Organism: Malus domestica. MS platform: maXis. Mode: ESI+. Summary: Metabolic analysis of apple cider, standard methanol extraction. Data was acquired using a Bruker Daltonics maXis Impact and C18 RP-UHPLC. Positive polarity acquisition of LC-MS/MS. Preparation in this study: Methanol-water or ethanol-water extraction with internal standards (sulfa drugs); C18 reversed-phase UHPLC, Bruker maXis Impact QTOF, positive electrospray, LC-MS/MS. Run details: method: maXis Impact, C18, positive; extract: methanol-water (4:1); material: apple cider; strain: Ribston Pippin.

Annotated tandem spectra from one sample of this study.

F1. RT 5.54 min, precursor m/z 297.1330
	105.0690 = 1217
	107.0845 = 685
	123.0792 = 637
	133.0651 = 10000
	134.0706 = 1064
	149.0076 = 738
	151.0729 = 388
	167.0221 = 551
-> Likely formula C15H20O6 ([M+H]+, ion C15H21O6+). Estimated probability 0.91.
Fragment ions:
  149.0076: C4H5O6+
  133.0651: C9H9O+
  123.0792: C8H11O+
  107.0845: C8H11+
  105.0690: C8H9+

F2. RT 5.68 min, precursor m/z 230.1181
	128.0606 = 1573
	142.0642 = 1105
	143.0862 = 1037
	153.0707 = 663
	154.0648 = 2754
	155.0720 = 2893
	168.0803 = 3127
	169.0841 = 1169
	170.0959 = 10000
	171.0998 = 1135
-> Likely formula C14H15NO2 ([M+H]+, ion C14H16NO2+). Class: Indoles and derivatives. Estimated probability 0.98.
Fragment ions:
  170.0959: C12H12N+
  168.0803: C12H10N+
  155.0720: C11H9N+•
  154.0648: C11H8N+
  142.0642: C10H8N+

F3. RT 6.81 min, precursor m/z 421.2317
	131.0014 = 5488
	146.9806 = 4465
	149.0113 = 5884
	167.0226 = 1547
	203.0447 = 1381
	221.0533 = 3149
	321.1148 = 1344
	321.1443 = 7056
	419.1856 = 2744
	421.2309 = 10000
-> [M+Na]+ of C18H39O7P: Tri(butoxyethyl)phosphate, CCCCOCCOP(=O)(OCCOCCCC)OCCOCCCC. Class: Organic phosphoric acids and derivatives. Estimated probability 0.90.
Fragment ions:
  421.2309: precursor
  321.1443: C12H27NaO6P+
  221.0533: C6H15NaO5P+
  203.0447: C6H13NaO4P+
  146.9806: C2H5NaO4P+
Candidates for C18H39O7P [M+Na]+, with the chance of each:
  Tri(butoxyethyl)phosphate, CCCCOCCOP(=O)(OCCOCCCC)OCCOCCCC, p=0.90
  none of these, p=0.10

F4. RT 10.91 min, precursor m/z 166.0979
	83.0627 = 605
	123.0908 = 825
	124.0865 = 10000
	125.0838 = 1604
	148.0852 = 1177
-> Likely formula C8H11N3O ([M+H]+, ion C8H12N3O+). Estimated probability 0.95.
Fragment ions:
  124.0865: C6H10N3+
  123.0908: C7H11N2+
Candidates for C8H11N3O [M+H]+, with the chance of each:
  N-(4,6-dimethylpyrimidin-2-yl)acetamide, CC(=O)Nc1nc(C)cc(C)n1, p=0.05
  N-(2,5-dimethylpyrimidin-4-yl)acetamide, CC(=O)Nc1nc(C)ncc1C (in silico), p=0.05
  none of these, p=0.90
